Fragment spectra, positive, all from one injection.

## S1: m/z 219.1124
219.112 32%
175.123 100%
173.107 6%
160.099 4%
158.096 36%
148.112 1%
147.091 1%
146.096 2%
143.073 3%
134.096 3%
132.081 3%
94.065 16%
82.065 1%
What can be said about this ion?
Composition C12H15N2O2+; not identified further. Retention time: 7.9 min.
Fragment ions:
- 219.112 C12H15N2O2+ precursor
- 175.123 C11H15N2+ (loss of CO2)
- 173.107 C11H13N2+ (loss of CH2O2)
- 158.096 C11H12N+ (loss of CH3NO2)
- 94.065 C6H8N+ (loss of C6H7NO2)

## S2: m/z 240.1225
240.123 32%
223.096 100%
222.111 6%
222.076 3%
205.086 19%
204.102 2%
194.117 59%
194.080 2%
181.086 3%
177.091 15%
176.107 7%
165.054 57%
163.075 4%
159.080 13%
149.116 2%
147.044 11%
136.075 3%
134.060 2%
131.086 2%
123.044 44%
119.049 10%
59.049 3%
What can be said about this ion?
Composition C12H18NO4+; not identified further. Retention time: 7.9 min.
Fragment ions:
- 240.123 C12H18NO4+ precursor
- 223.096 C12H15O4+ (loss of NH3)
- 222.111 C12H16NO3+ (loss of H2O)
- 205.086 C12H13O3+ (loss of H2O + NH3)
- 194.117 C11H16NO2+ (loss of CH2O2)
- 177.091 C11H13O2+ (loss of CH5NO2)
- 176.107 C11H14NO+ (loss of CH2O2 + H2O)
- 165.054 C9H9O3+ (loss of C3H9NO)
- 159.080 C11H11O+ (loss of CH7NO3)
- 147.044 C9H7O2+ (loss of C3H11NO2)
- 123.044 C7H7O2+ (loss of C5H11NO2)
- 119.049 C8H7O+ (loss of C4H11NO3)

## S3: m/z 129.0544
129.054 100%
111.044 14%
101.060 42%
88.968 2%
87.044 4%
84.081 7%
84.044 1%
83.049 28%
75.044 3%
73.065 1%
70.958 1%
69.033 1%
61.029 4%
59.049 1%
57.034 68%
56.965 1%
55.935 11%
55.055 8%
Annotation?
Ion C6H9O3+, likely [M+H]+ of C6H8O3; structure open. Retention time: 7.9 min.
Fragment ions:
- 129.054 C6H9O3+ precursor
- 111.044 C6H7O2+ (loss of H2O)
- 101.060 C5H9O2+ (loss of CO)
- 87.044 C4H7O2+ (loss of C2H2O)
- 83.049 C5H7O+ (loss of CH2O2)
- 75.044 C3H7O2+ (loss of C3H2O)
- 61.029 C2H5O2+ (loss of C4H4O)
- 57.034 C3H5O+ (loss of C3H4O2)
- 55.055 C4H7+ (loss of C2H2O3)

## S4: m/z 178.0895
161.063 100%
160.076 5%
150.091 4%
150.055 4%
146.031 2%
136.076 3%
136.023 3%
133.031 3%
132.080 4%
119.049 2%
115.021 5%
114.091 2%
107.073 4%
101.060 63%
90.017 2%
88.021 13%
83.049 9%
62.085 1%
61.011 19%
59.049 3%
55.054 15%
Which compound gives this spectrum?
Composition C7H16NO2S+; not identified further. Retention time: 7.9 min.
Fragment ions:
- 161.063 C7H13O2S+ (loss of NH3)
- 115.021 C5H7OS+ (loss of C2H9NO)
- 101.060 C5H9O2+ (loss of C2H7NS)
- 88.021 C3H6NS+ (loss of C4H10O2)
- 83.049 C5H7O+ (loss of C2H9NOS)
- 61.011 C2H5S+ (loss of C5H11NO2)
- 55.054 C4H7+ (loss of C3H9NO2S)
Chance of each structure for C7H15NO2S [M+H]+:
- 5-(2-aminoethylsulfanyl)pentanoic acid, NCCSCCCCC(=O)O (45%)
- 4-(2-aminoethylsulfanyl)pentanoic acid, CC(CCC(=O)O)SCCN (4%)
- none of these (51%)

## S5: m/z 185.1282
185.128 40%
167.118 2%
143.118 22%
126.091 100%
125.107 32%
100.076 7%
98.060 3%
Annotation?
Composition C9H17N2O2+; not identified further. Retention time: 7.9 min.
Fragment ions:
- 185.128 C9H17N2O2+ precursor
- 143.118 C7H15N2O+ (loss of C2H2O)
- 126.091 C7H12NO+ (loss of C2H5NO)
- 125.107 C7H13N2+ (loss of C2H4O2)
- 100.076 C5H10NO+ (loss of C4H7NO)

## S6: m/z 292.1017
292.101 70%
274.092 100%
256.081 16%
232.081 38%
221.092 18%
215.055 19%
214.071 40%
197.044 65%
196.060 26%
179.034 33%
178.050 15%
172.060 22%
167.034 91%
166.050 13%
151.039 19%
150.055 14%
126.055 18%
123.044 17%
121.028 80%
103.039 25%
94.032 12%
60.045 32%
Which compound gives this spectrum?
Composition C11H18NO8+; not identified further. Retention time: 8.0 min.
Fragment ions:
- 292.101 C11H18NO8+ precursor
- 274.092 C11H16NO7+ (loss of H2O)
- 256.081 C11H14NO6+ (loss of 2 H2O)
- 232.081 C9H14NO6+ (loss of C2H4O2)
- 215.055 C9H11O6+ (loss of C2H7NO2)
- 214.071 C9H12NO5+ (loss of C2H6O3)
- 197.044 C9H9O5+ (loss of C2H9NO3)
- 196.060 C9H10NO4+ (loss of C2H8O4)
- 179.034 C9H7O4+ (loss of C2H11NO4)
- 178.050 C9H8NO3+ (loss of C2H10O5)
- 172.060 C7H10NO4+ (loss of C4H8O4)
- 167.034 C8H7O4+ (loss of C3H11NO4)
- 166.050 C8H8NO3+ (loss of C3H10O5)
- 151.039 C8H7O3+ (loss of C3H11NO5)
- 150.055 C8H8NO2+ (loss of C3H10O6)
- 126.055 C6H8NO2+ (loss of C5H10O6)
- 123.044 C7H7O2+ (loss of C4H11NO6)
- 121.028 C7H5O2+ (loss of C4H13NO6)
- 103.039 C4H7O3+ (loss of C7H11NO5)
- 60.045 C2H6NO+

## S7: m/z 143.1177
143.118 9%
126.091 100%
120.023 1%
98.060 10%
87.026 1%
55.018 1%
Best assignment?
Composition C7H15N2O+; not identified further. Retention time: 8.0 min.
Fragment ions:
- 143.118 C7H15N2O+ precursor
- 126.091 C7H12NO+ (loss of NH3)
- 98.060 C5H8NO+ (loss of C2H7N)

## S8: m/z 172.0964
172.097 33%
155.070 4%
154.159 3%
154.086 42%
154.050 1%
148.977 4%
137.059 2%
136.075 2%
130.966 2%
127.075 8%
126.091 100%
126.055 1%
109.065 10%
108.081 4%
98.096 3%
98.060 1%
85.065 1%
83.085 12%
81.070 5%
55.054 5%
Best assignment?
Composition C8H14NO3+; not identified further. Retention time: 8.0 min.
Fragment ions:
- 172.097 C8H14NO3+ precursor
- 155.070 C8H11O3+ (loss of NH3)
- 154.086 C8H12NO2+ (loss of H2O)
- 127.075 C7H11O2+ (loss of CH3NO)
- 126.091 C7H12NO+ (loss of CH2O2)
- 109.065 C7H9O+ (loss of CH5NO2)
- 83.085 C6H11+ (loss of C2H3NO3)
- 81.070 C6H9+ (loss of C2H5NO3)
- 55.054 C4H7+ (loss of C4H7NO3)

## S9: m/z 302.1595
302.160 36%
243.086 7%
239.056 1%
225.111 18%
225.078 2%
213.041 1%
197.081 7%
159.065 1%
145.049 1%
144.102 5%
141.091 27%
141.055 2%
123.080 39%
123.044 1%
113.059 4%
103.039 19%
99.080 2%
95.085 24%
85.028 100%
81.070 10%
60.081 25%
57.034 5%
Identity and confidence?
[M+H]+ of CAR 7:2;O2, C14H23NO6 (rule-based lipid annotation). Retention time: 8.0 min.
Fragment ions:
- 302.160 C14H24NO6+ precursor
- 243.086 C11H15O6+ (loss of C3H9N)
- 225.111 C12H17O4+ (loss of C2H7NO2)
- 197.081 C10H13O4+ (loss of C4H11NO2)
- 144.102 C7H14NO2+ (loss of C7H10O4)
- 141.091 C8H13O2+ (loss of C6H11NO4)
- 123.080 C8H11O+ (loss of C6H13NO5)
- 103.039 C4H7O3+ (loss of C10H17NO3)
- 95.085 C7H11+
- 85.028 C4H5O2+
- 81.070 C6H9+
- 60.081 C3H10N+
- 57.034 C3H5O+

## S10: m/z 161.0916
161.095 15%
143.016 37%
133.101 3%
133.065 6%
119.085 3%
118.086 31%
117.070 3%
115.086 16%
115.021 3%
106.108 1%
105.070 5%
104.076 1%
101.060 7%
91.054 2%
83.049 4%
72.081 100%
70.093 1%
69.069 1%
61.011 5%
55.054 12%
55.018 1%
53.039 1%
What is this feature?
Ion C6H13N2O3+, likely [M+H]+ of C6H12N2O3; structure open. Likely class: Carboxylic acids and derivatives. Retention time: 8.0 min.
Fragment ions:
- 118.086 C5H12NO2+ (loss of HNCO)
- 115.086 C5H11N2O+ (loss of CH2O2)
- 101.060 C5H9O2+ (loss of CH4N2O)
- 83.049 C5H7O+ (loss of CH6N2O2)
- 72.081 C4H10N+ (loss of C2H3NO3)
- 55.054 C4H7+ (loss of C2H6N2O3)
Chance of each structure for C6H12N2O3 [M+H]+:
- N-carbamoyl-valine, CC(C)C(NC(N)=O)C(=O)O (47%)
- none of these (53%)

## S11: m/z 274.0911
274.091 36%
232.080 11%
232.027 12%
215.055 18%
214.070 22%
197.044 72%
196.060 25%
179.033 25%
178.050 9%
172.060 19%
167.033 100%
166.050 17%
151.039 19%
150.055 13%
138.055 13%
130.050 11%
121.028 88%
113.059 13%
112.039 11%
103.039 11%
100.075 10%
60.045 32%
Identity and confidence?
Composition C11H16NO7+; not identified further. May be an in-source fragment of S6. Retention time: 8.0 min.
Fragment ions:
- 274.091 C11H16NO7+ precursor
- 215.055 C9H11O6+ (loss of C2H5NO)
- 214.070 C9H12NO5+ (loss of C2H4O2)
- 197.044 C9H9O5+ (loss of C2H7NO2)
- 196.060 C9H10NO4+ (loss of C2H6O3)
- 179.033 C9H7O4+ (loss of C2H9NO3)
- 178.050 C9H8NO3+ (loss of C2H8O4)
- 172.060 C7H10NO4+ (loss of C4H6O3)
- 167.033 C8H7O4+ (loss of C3H9NO3)
- 166.050 C8H8NO3+ (loss of C3H8O4)
- 151.039 C8H7O3+ (loss of C3H9NO4)
- 150.055 C8H8NO2+ (loss of C3H8O5)
- 138.055 C7H8NO2+ (loss of C4H8O5)
- 130.050 C5H8NO3+ (loss of C6H8O4)
- 121.028 C7H5O2+ (loss of C4H11NO5)
- 113.059 C6H9O2+ (loss of C5H7NO5)
- 112.039 C5H6NO2+ (loss of C6H10O5)
- 103.039 C4H7O3+ (loss of C7H9NO4)
- 100.075 C5H10NO+ (loss of C6H6O6)
- 60.045 C2H6NO+

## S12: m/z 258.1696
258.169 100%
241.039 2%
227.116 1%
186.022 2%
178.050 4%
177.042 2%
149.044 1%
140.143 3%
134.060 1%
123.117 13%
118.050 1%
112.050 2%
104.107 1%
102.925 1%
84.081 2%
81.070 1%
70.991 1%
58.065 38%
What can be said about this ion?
Ion C13H24NO4+, likely [M+H]+ of C13H23NO4; structure open. Retention time: 8.0 min.
Fragment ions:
- 258.169 C13H24NO4+ precursor
- 140.143 C9H18N+ (loss of C4H6O4)
- 123.117 C9H15+ (loss of C4H9NO4)
- 84.081 C5H10N+ (loss of C8H14O4)
- 58.065 C3H8N+
Chance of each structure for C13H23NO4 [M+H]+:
- 4-oxo-4-(2,2,6,6-tetramethylpiperidin-4-yl)oxybutanoic acid, CC1(C)CC(OC(=O)CCC(=O)O)CC(C)(C)N1 (39%)
- COC(=O)CC(=O)OC1CC(C)(C)NC(C)(C)C1 (7%)
- none of these (54%)

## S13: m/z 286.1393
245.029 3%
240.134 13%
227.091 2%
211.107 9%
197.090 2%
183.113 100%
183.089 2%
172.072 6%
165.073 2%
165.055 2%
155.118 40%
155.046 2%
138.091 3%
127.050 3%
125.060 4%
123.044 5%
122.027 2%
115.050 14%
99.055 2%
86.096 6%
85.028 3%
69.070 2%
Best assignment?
Composition C12H20N3O5+; not identified further. Retention time: 8.0 min.
Fragment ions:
- 240.134 C11H18N3O3+ (loss of CH2O2)
- 211.107 C10H15N2O3+ (loss of C2H5NO2)
- 183.113 C9H15N2O2+ (loss of C3H5NO3)
- 172.072 C6H10N3O3+ (loss of C6H10O2)
- 155.118 C8H15N2O+ (loss of C4H5NO4)
- 125.060 C7H9O2+ (loss of C5H11N3O3)
- 123.044 C7H7O2+ (loss of C5H13N3O3)
- 115.050 C4H7N2O2+ (loss of C8H13NO3)
- 86.096 C5H12N+

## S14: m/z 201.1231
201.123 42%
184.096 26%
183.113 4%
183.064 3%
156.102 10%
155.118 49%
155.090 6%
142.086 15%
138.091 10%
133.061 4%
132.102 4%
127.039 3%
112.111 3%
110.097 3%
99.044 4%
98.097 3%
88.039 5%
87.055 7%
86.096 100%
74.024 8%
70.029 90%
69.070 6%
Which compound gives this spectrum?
Composition C9H17N2O3+; not identified further. Likely class: Carboxylic acids and derivatives. Retention time: 8.0 min.
Fragment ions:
- 201.123 C9H17N2O3+ precursor
- 184.096 C9H14NO3+ (loss of NH3)
- 156.102 C8H14NO2+ (loss of CH3NO)
- 155.118 C8H15N2O+ (loss of CH2O2)
- 142.086 C7H12NO2+ (loss of C2H5NO)
- 138.091 C8H12NO+ (loss of CH5NO2)
- 133.061 C4H9N2O3+ (loss of C5H8)
- 99.044 C5H7O2+ (loss of C4H10N2O)
- 88.039 C3H6NO2+ (loss of C6H11NO)
- 87.055 C3H7N2O+ (loss of C6H10O2)
- 86.096 C5H12N+ (loss of C4H5NO3)
- 74.024 C2H4NO2+ (loss of C7H13NO)
- 70.029 C3H4NO+ (loss of C6H13NO2)
- 69.070 C5H9+ (loss of C4H8N2O3)

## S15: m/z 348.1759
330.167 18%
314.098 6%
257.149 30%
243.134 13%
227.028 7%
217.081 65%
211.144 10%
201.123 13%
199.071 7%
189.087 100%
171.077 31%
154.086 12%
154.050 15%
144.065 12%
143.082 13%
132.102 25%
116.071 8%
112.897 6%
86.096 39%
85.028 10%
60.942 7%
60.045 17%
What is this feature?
Ion C14H26N3O7+, likely [M+H]+ of C14H25N3O7; structure open. Retention time: 8.0 min.
Fragment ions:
- 257.149 C12H21N2O4+ (loss of C2H5NO3)
- 243.134 C11H19N2O4+ (loss of C3H7NO3)
- 217.081 C8H13N2O5+ (loss of C6H13NO2)
- 211.144 C11H19N2O2+ (loss of C3H7NO5)
- 201.123 C9H17N2O3+ (loss of C5H9NO4)
- 199.071 C8H11N2O4+ (loss of C6H15NO3)
- 189.087 C7H13N2O4+ (loss of C7H13NO3)
- 171.077 C7H11N2O3+ (loss of C7H15NO4)
- 154.086 C8H12NO2+ (loss of C6H14N2O5)
- 154.050 C7H8NO3+ (loss of C7H18N2O4)
- 144.065 C6H10NO3+
- 132.102 C6H14NO2+
- 116.071 C5H10NO2+
- 86.096 C5H12N+
- 85.028 C4H5O2+
- 60.045 C2H6NO+

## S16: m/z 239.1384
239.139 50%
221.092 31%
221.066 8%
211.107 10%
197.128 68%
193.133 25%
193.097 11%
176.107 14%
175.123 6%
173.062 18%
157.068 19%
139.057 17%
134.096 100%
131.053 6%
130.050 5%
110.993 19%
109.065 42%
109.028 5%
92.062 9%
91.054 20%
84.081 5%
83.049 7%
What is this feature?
Composition C12H19N2O3+; not identified further. Retention time: 8.1 min.
Fragment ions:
- 239.139 C12H19N2O3+ precursor
- 211.107 C10H15N2O3+ (loss of C2H4)
- 197.128 C10H17N2O2+ (loss of C2H2O)
- 193.133 C11H17N2O+ (loss of CH2O2)
- 193.097 C10H13N2O2+ (loss of C2H6O)
- 176.107 C11H14NO+ (loss of CH5NO2)
- 175.123 C11H15N2+ (loss of CH2O2 + H2O)
- 134.096 C9H12N+ (loss of C3H7NO3)
- 130.050 C5H8NO3+ (loss of C7H11N)
- 109.065 C7H9O+ (loss of C5H10N2O2)
- 109.028 C6H5O2+ (loss of C6H14N2O)
- 91.054 C7H7+ (loss of C5H12N2O3)
- 84.081 C5H10N+ (loss of C7H9NO3)
- 83.049 C5H7O+ (loss of C7H12N2O2)

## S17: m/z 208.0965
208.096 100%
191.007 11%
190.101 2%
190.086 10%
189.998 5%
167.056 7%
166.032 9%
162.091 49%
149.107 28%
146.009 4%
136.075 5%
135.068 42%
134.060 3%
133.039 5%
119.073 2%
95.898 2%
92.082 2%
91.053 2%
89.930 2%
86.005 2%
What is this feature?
Ion C11H14NO3+, likely [M+H]+ of C11H13NO3; structure open. Retention time: 8.1 min.
Fragment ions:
- 208.096 C11H14NO3+ precursor
- 190.086 C11H12NO2+ (loss of H2O)
- 162.091 C10H12NO+ (loss of CH2O2)
- 136.075 C8H10NO+ (loss of C3H4O2)
- 135.068 C8H9NO+•
- 134.060 C8H8NO+ (loss of C3H6O2)
- 91.053 C7H7+ (loss of C4H7NO3)

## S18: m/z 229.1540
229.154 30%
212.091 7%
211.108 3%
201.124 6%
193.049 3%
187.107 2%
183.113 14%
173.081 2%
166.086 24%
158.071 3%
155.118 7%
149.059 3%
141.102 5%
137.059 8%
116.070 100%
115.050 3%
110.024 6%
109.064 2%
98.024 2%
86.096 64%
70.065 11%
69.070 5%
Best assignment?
Ion C11H21N2O3+, likely [M+H]+ of C11H20N2O3; structure open. Retention time: 8.1 min.
Fragment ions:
- 229.154 C11H21N2O3+ precursor
- 201.124 C9H17N2O3+ (loss of C2H4)
- 183.113 C9H15N2O2+ (loss of C2H6O)
- 166.086 C9H12NO2+ (loss of C2H9NO)
- 155.118 C8H15N2O+ (loss of C3H6O2)
- 141.102 C7H13N2O+ (loss of C4H8O2)
- 137.059 C8H9O2+ (loss of C3H12N2O)
- 116.070 C5H10NO2+ (loss of C6H11NO)
- 110.024 C5H4NO2+ (loss of C6H17NO)
- 86.096 C5H12N+ (loss of C6H9NO3)
- 70.065 C4H8N+ (loss of C7H13NO3)
- 69.070 C5H9+ (loss of C6H12N2O3)
Chance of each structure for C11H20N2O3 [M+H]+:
- H-Ile-Pro-OH, CCC(C)C(N)C(=O)N1CCCC1C(=O)O (16%)
- Leucylproline, CC(C)CC(N)C(=O)N1CCCC1C(=O)O (7%)
- none of these (77%)

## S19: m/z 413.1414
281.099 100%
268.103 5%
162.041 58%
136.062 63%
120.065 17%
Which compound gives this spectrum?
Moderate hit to N6-Threonylcarbamoyladenosine, CC(O)C(NC(=O)Nc1ncnc2c1ncn2C1OC(CO)C(O)C1O)C(=O)O; C15H20N6O8 as [M+H]+. The formula is firmer than the structure. Retention time: 8.1 min.
Fragment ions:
- 281.099 C10H13N6O4+ (loss of C5H8O4)
- 162.041 C6H4N5O+
- 136.062 C5H6N5+
- 120.065 C4H10NO3+

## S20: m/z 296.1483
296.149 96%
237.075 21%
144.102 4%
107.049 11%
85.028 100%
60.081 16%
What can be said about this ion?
Composition C15H22NO5+; not identified further. Likely class: Fatty Acyls. Retention time: 8.1 min.
Fragment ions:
- 296.149 C15H22NO5+ precursor
- 237.075 C12H13O5+ (loss of C3H9N)
- 107.049 C7H7O+ (loss of C8H15NO4)
- 85.028 C4H5O2+
- 60.081 C3H10N+

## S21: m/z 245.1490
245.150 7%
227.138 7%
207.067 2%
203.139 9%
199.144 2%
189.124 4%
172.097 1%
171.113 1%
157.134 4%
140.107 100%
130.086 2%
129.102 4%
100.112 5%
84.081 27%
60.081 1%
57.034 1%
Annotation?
Ion C11H21N2O4+, likely [M+H]+ of C11H20N2O4; structure open. Retention time: 8.1 min.
Fragment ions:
- 245.150 C11H21N2O4+ precursor
- 227.138 C11H19N2O3+ (loss of H2O)
- 203.139 C9H19N2O3+ (loss of C2H2O)
- 140.107 C8H14NO+ (loss of C3H7NO3)
- 129.102 C6H13N2O+ (loss of C5H8O3)
- 100.112 C6H14N+ (loss of C5H7NO4)
- 84.081 C5H10N+ (loss of C6H11NO4)
Chance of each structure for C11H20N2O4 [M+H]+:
- 2-acetamido-6-(propanoylamino)hexanoic acid, CCC(=O)NCCCCC(NC(C)=O)C(=O)O (in silico) (22%)
- none of these (78%)

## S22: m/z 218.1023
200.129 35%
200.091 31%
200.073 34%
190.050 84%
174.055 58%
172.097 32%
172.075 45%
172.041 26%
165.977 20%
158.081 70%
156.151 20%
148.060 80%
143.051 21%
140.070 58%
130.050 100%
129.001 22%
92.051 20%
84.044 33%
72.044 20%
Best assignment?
Composition C9H16NO5+; not identified further. Retention time: 8.1 min.
Fragment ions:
- 200.091 C9H14NO4+ (loss of H2O)
- 172.097 C8H14NO3+ (loss of CH2O2)
- 158.081 C7H12NO3+ (loss of C2H4O2)
- 148.060 C5H10NO4+ (loss of C4H6O)
- 140.070 C7H10NO2+ (loss of C2H6O3)
- 130.050 C5H8NO3+ (loss of C4H8O2)
- 84.044 C4H6NO+ (loss of C5H10O4)
- 72.044 C3H6NO+ (loss of C6H10O4)

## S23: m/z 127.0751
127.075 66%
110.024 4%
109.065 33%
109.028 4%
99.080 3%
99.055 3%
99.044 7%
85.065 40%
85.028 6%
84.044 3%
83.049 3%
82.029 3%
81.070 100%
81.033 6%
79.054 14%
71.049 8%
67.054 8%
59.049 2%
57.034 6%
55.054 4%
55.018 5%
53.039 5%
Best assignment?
Composition C7H11O2+; not identified further. Retention time: 8.2 min.
Fragment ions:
- 127.075 C7H11O2+ precursor
- 109.065 C7H9O+ (loss of H2O)
- 99.044 C5H7O2+ (loss of C2H4)
- 85.065 C5H9O+ (loss of C2H2O)
- 85.028 C4H5O2+ (loss of C3H6)
- 81.070 C6H9+ (loss of CH2O2)
- 81.033 C5H5O+ (loss of C2H6O)
- 79.054 C6H7+ (loss of CH4O2)
- 71.049 C4H7O+ (loss of C3H4O)
- 67.054 C5H7+ (loss of C2H4O2)
- 57.034 C3H5O+ (loss of C4H6O)
- 55.054 C4H7+ (loss of C3H4O2)
- 55.018 C3H3O+ (loss of C4H8O)
- 53.039 C4H5+ (loss of C3H6O2)

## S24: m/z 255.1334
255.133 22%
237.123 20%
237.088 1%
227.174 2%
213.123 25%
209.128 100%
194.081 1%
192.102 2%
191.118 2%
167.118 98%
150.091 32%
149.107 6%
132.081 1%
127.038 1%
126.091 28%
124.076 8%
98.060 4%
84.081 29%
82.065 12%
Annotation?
Ion C12H19N2O4+, likely [M+H]+ of C12H18N2O4; structure open. Retention time: 8.3 min.
Fragment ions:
- 255.133 C12H19N2O4+ precursor
- 237.123 C12H17N2O3+ (loss of H2O)
- 213.123 C10H17N2O3+ (loss of C2H2O)
- 209.128 C11H17N2O2+ (loss of CH2O2)
- 167.118 C9H15N2O+ (loss of C3H4O3)
- 150.091 C9H12NO+ (loss of C3H7NO3)
- 149.107 C9H13N2+ (loss of C3H6O4)
- 126.091 C7H12NO+ (loss of C5H7NO3)
- 124.076 C7H10NO+ (loss of C5H9NO3)
- 98.060 C5H8NO+ (loss of C7H11NO3)
- 84.081 C5H10N+ (loss of C7H9NO4)
- 82.065 C5H8N+ (loss of C7H11NO4)
Chance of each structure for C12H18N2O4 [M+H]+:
- 2-acetamido-6-(5-oxo-2H-pyrrol-1-yl)hexanoic acid, CC(=O)NC(CCCCN1CC=CC1=O)C(=O)O (31%)
- CC#CC(=O)NCCCCC(NC(C)=O)C(=O)O (in silico) (3%)
- none of these (66%)

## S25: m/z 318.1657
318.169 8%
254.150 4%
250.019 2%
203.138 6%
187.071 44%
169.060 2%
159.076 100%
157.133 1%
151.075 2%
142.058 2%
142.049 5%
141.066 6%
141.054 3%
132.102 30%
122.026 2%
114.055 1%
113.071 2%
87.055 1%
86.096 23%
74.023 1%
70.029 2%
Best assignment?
Ion C13H24N3O6+, likely [M+H]+ of C13H23N3O6; structure open. Retention time: 8.3 min.
Fragment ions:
- 318.169 C13H24N3O6+ precursor
- 203.138 C9H19N2O3+ (loss of C4H5NO3)
- 187.071 C7H11N2O4+ (loss of C6H13NO2)
- 159.076 C6H11N2O3+ (loss of C7H13NO3)
- 142.049 C6H8NO3+ (loss of C7H16N2O3)
- 141.066 C6H9N2O2+ (loss of C7H15NO4)
- 132.102 C6H14NO2+ (loss of C7H10N2O4)
- 86.096 C5H12N+
Chance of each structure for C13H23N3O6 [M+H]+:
- Asp-Ala-Leu, CC(C)CC(NC(=O)C(C)NC(=O)C(N)CC(=O)O)C(=O)O (18%)
- Asp-Ala-Ile, CCC(C)C(NC(=O)C(C)NC(=O)C(N)CC(=O)O)C(=O)O (11%)
- none of these (71%)

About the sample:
Organism: Homo sapiens
Sample: method: LC-MS/MS positive, data-dependent MS2 setting IE2; material: urine; treatment: nonsmokers
Project: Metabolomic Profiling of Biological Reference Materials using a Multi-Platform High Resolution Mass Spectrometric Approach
